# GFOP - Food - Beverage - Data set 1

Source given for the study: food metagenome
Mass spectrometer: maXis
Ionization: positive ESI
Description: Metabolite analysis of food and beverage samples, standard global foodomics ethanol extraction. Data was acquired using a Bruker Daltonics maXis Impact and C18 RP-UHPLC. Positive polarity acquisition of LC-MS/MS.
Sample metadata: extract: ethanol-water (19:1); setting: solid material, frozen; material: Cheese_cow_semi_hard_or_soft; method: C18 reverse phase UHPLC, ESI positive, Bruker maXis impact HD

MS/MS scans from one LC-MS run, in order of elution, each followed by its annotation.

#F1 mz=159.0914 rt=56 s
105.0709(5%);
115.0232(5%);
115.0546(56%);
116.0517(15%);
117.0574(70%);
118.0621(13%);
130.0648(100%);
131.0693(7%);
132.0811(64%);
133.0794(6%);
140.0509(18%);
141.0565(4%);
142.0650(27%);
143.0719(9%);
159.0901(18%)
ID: Ion C10H11N2+, likely [M+H]+ of C10H10N2; structure open. Likely class: Indoles and derivatives.
Peak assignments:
115.0546 C9H7+ (loss of CH4N2)
117.0574 C8H7N+•
130.0648 C9H8N+ (loss of CH3N)
132.0811 C9H10N+ (loss of HCN)
142.0650 C10H8N+ (loss of NH3)
159.0901 precursor
Structure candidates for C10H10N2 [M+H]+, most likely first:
1,2,3,4-tetrahydropyrrolo[2,3-b]indole, c1ccc2c3c([nH]c2c1)NCC3, p=0.39
3-(aziridin-2-yl)-1H-indole, c1ccc2c(C3CN3)c[nH]c2c1, p=0.10
2-(1H-indol-3-yl)ethanimine, N=CCc1c[nH]c2ccccc12, p=0.06
none of these, p=0.45

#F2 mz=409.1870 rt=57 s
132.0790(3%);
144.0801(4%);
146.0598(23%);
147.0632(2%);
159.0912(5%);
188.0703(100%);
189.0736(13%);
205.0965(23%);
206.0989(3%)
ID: The ion is C22H25N4O4+. Likely class: Indoles and derivatives.
Peak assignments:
144.0801 C10H10N+
146.0598 C9H8NO+
159.0912 C10H11N2+
188.0703 C11H10NO2+
205.0965 C11H13N2O2+
Structure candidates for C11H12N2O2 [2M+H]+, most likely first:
Tryptophan, NC(Cc1c[nH]c2ccccc12)C(=O)O, p=0.30
none of these, p=0.70

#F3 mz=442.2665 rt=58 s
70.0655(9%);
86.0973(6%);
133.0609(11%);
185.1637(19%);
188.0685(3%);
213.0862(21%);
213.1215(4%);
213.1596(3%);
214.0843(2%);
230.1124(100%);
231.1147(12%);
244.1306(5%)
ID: Ion C20H36N5O6+, likely [M+H]+ of C20H35N5O6; structure open.
Peak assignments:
70.0655 C4H8N+
133.0609 C4H9N2O3+
185.1637 C10H21N2O+
213.0862 C9H13N2O4+
230.1124 C9H16N3O4+
Structure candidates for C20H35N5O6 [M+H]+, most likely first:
CCC(C)C(N)C(=O)NC(C(=O)N1CCCC1C(=O)NC(CC(N)=O)C(=O)O)C(C)C (in silico), p=0.10
CC(C)CC(N)C(=O)NC(C(=O)N1CCCC1C(=O)NC(CC(N)=O)C(=O)O)C(C)C (in silico), p=0.07
none of these, p=0.83

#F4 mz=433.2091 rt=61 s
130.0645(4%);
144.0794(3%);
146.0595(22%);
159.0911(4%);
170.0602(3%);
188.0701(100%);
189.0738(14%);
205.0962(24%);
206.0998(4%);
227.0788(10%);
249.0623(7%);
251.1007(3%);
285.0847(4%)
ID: Ion C21H29N4O6+, likely [M+H]+ of C21H28N4O6; structure open.
Peak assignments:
130.0645 C9H8N+
146.0595 C9H8NO+
188.0701 C11H10NO2+
205.0962 C11H13N2O2+
227.0788 C10H13NO5+•

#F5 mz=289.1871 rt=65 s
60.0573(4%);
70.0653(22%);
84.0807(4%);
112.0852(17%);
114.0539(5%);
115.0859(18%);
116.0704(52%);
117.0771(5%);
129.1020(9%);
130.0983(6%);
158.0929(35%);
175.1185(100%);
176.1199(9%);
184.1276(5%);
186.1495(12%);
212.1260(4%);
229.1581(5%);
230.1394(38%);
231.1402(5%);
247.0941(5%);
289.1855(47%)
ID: Ion C12H25N4O4+, likely [M+H]+ of C12H24N4O4; structure open.
Peak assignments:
70.0653 C4H8N+
84.0807 C5H10N+
114.0539 C5H8NO2+
115.0859 C5H11N2O+
116.0704 C5H10NO2+
129.1020 C6H13N2O+
158.0929 C6H12N3O2+
175.1185 C6H15N4O2+
289.1855 precursor

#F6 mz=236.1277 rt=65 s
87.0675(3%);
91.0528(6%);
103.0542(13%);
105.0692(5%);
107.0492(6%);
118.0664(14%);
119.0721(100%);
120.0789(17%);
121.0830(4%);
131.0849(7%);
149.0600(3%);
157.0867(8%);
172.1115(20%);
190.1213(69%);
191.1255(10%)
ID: Ion C13H18NO3+, likely [M+H]+ of C13H17NO3; structure open.
Peak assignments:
103.0542 C8H7+
105.0692 C8H9+
107.0492 C7H7O+
119.0721 C8H9N+•
131.0849 C10H11+
172.1115 C12H14N+ (loss of CH2O2 + H2O)
190.1213 C12H16NO+ (loss of CH2O2)
Structure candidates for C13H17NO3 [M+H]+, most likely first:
CC(=O)C(C)NC(Cc1ccccc1)C(=O)O (in silico), p=0.19
none of these, p=0.81

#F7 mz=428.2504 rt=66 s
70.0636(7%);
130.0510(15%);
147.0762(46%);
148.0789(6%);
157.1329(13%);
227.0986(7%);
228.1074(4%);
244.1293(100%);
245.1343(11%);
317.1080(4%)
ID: Ion C19H34N5O6+, likely [M+H]+ of C19H33N5O6; structure open. Likely class: Polypeptides.
Peak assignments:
147.0762 C5H11N2O3+
157.1329 C8H17N2O+
227.0986 C5H15N4O6+
244.1293 C10H18N3O4+
Structure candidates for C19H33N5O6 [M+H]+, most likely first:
CCC(C)C(NC(=O)C(C)N)C(=O)N1CCCC1C(=O)NC(CCC(N)=O)C(=O)O (in silico), p=0.10
CC(C)CC(NC(=O)C(C)N)C(=O)N1CCCC1C(=O)NC(CCC(N)=O)C(=O)O (in silico), p=0.07
none of these, p=0.83

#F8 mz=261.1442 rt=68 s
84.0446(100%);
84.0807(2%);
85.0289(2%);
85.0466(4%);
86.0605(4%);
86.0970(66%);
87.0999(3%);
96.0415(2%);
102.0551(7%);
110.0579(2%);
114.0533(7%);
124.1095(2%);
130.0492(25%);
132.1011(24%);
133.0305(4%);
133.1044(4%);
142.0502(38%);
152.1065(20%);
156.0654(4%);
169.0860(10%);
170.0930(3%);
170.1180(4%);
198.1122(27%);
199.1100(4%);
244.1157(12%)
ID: [M+H]+, C11H20N2O5, CC(C)CC(NC(=O)CCC(N)C(=O)O)C(=O)O, gamma-Glutamylleucine [level 2] Stereochemistry is not determined. Class: Organic acids and derivatives / Carboxylic acids and derivatives.
Peak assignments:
84.0446 C4H6NO+
86.0970 C5H12N+
130.0492 C5H8NO3+
132.1011 C6H14NO2+
142.0502 C6H8NO3+
152.1065 C9H14NO+
170.1180 C9H16NO2+ (loss of C2H5NO3)
198.1122 C10H16NO3+ (loss of CH5NO2)

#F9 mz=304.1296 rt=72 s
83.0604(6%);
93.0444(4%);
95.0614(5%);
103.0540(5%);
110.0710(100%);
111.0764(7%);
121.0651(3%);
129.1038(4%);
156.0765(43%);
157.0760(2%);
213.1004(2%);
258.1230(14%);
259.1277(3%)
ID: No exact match. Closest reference: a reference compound, O=C(Cc1ccccc1)NC(Cc1cnc[nH]1)C(=O)O ([M+H]+ 274.1186), shifted by +30.0106 (+CH2O). That gives C15H17N3O4 ([M+H]+).
Peak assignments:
83.0604 C4H7N2+
93.0444 C5H5N2+
110.0710 C5H8N3+
121.0651 C8H9O+
156.0765 C6H10N3O2+
258.1230 C14H16N3O2+ (loss of CH2O2)

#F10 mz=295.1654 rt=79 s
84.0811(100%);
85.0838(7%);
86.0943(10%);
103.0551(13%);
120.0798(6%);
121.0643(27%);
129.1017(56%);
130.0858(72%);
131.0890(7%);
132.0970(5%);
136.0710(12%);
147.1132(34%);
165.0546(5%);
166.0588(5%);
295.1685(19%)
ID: Ion C15H23N2O4+, likely [M+H]+ of C15H22N2O4; structure open. Likely class: Carboxylic acids and derivatives.
Peak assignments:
84.0811 C5H10N+
120.0798 C8H10N+
121.0643 C8H9O+
129.1017 C6H13N2O+
130.0858 C6H12NO2+
147.1132 C6H15N2O2+
165.0546 C9H9O3+

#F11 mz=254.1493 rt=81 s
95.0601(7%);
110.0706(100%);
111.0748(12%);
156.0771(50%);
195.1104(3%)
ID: [M+H]+ of C12H19N3O3: 2-(hexanoylamino)-3-(1H-imidazol-5-yl)propanoic acid, CCCCCC(=O)NC(Cc1cnc[nH]1)C(=O)O, or an isomer much like it. Likely class: Carboxylic acids and derivatives.
Peak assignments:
95.0601 C5H7N2+
110.0706 C5H8N3+
156.0771 C6H10N3O2+ (loss of C6H10O)
Structure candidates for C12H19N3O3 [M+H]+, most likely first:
2-(hexanoylamino)-3-(1H-imidazol-5-yl)propanoic acid, CCCCCC(=O)NC(Cc1cnc[nH]1)C(=O)O, p=0.37
His-C6:0, CCCCCC(=O)NC(Cc1ncc[nH]1)C(=O)O, p=0.04
none of these, p=0.59

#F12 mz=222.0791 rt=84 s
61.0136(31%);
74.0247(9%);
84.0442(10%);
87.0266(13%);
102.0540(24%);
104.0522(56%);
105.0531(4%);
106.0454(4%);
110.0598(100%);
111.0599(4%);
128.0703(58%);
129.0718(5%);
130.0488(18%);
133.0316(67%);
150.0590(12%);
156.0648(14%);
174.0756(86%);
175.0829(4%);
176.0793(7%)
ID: Ion C8H16NO4S+, likely [M+H]+ of C8H15NO4S; structure open. Likely class: Carboxylic acids and derivatives.
Peak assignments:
84.0442 C4H6NO+
87.0266 C4H7S+
102.0540 C4H8NO2+
104.0522 C4H10NS+
110.0598 C6H8NO+
128.0703 C6H10NO2+ (loss of C2H6O2S)
130.0488 C5H8NO3+ (loss of C3H8OS)
133.0316 C5H9O2S+ (loss of C3H7NO2)
150.0590 C5H12NO2S+ (loss of C3H4O2)
156.0648 C7H10NO3+ (loss of CH6OS)
174.0756 C7H12NO4+ (loss of CH4S)
Structure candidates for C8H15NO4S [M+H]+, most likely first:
N-lactoyl-Methionine, CSCCC(NC(=O)C(C)O)C(=O)O, p=0.21
none of these, p=0.79

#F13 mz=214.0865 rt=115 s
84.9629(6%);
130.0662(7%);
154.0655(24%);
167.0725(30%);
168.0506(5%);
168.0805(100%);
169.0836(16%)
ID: Ion C13H12NO2+, likely [M+H]+ of C13H11NO2; structure open.
Peak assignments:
154.0655 C11H8N+ (loss of C2H4O2)
167.0725 C12H9N+•
168.0805 C12H10N+ (loss of CH2O2)
Structure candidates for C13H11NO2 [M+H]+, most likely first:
5-(1H-indol-3-yl)penta-2,4-dienoic acid, O=C(O)C=CC=Cc1c[nH]c2ccccc12, p=0.05
2-(3H-pyrrolo[1,2-a]indol-3-yl)acetic acid, O=C(O)CC1C=Cn2c1cc1ccccc12, p=0.05
none of these, p=0.90

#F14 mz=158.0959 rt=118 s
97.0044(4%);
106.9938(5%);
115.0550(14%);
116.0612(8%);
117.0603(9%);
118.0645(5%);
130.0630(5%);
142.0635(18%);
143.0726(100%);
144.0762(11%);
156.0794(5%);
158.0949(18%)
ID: The ion is C11H12N+. May be an in-source fragment.
Peak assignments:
118.0645 C8H8N+ (loss of C3H4)
143.0726 C10H9N+•
158.0949 precursor

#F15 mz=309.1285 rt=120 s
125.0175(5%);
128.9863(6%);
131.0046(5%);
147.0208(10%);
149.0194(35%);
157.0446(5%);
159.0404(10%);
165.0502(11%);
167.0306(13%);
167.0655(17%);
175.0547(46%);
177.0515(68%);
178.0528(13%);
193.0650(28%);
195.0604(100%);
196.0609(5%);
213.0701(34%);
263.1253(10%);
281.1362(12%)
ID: No annotation.

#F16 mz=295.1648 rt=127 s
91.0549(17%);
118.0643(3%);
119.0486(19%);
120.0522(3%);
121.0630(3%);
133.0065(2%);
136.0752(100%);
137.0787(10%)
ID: [M+H]+ of H-Tyr-Leu-OH (C15H22N2O4); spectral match. CC(C)CC(NC(=O)C(N)Cc1ccc(O)cc1)C(=O)O Alternative with the same formula: H-Tyr-Ile-OH (CCC(C)C(NC(=O)C(N)Cc1ccc(O)cc1)C(=O)O). Belongs to Organic acids and derivatives / Carboxylic acids and derivatives.
Peak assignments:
91.0549 C7H7+
119.0486 C8H7O+
136.0752 C8H10NO+

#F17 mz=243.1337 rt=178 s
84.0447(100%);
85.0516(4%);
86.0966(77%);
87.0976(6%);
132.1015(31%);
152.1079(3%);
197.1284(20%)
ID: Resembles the [M+H]+ spectrum of Pyroglutamylvaline (CC(C)C(NC(=O)C1CCC(=O)N1)C(=O)O, m/z 229.1183); the precursor differs by +CH2. Ion C11H19N2O4+, neutral C11H18N2O4. Reads as one more CH2 (methylated form or homolog). Treat the relationship as a lead only.
Peak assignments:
84.0447 C4H6NO+
86.0966 C5H12N+
132.1015 C6H14NO2+
197.1284 C10H17N2O2+ (loss of CH2O2)

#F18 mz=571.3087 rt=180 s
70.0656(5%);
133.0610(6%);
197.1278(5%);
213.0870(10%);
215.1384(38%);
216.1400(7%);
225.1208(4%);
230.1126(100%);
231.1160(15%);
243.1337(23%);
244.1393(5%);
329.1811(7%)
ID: Ion C25H43N6O9+, likely [M+H]+ of C25H42N6O9; structure open. Likely class: Polypeptides.
Peak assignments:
70.0656 C4H8N+
133.0610 C4H9N2O3+
197.1278 C10H17N2O2+
215.1384 C10H19N2O3+
230.1126 C9H16N3O4+
Structure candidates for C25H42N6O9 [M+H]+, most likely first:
CCC(C)C(NC(=O)C(N)CCC(=O)O)C(=O)NC(C(=O)N1CCCC1C(=O)NC(CC(N)=O)C(=O)O)C(C)C, p=0.49
none of these, p=0.51

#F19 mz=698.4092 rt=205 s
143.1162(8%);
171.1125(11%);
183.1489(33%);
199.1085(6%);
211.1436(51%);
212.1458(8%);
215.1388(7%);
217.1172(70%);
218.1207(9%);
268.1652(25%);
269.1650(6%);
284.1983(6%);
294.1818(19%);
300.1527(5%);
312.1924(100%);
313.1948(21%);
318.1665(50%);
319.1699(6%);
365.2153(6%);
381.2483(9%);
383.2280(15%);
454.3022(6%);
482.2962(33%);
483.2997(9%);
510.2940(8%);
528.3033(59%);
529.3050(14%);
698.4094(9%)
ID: Ion C32H56N7O10+, likely [M+H]+ of C32H55N7O10; structure open. Likely class: Polypeptides.
Peak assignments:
171.1125 C8H15N2O2+
183.1489 C10H19N2O+
211.1436 C11H19N2O2+
215.1388 C10H19N2O3+
217.1172 C9H17N2O4+
268.1652 C13H22N3O3+
269.1650 C17H21N2O+
365.2153 C17H33O8+
510.2940 C29H40N3O5+
698.4094 precursor

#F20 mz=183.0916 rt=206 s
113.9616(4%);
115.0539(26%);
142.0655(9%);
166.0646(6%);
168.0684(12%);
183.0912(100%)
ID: The ion is C12H11N2+.
Peak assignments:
115.0539 C9H7+ (loss of C3H4N2)
142.0655 C10H8N+ (loss of C2H3N)
166.0646 C12H8N+ (loss of NH3)
168.0684 C11H8N2+•
183.0912 precursor
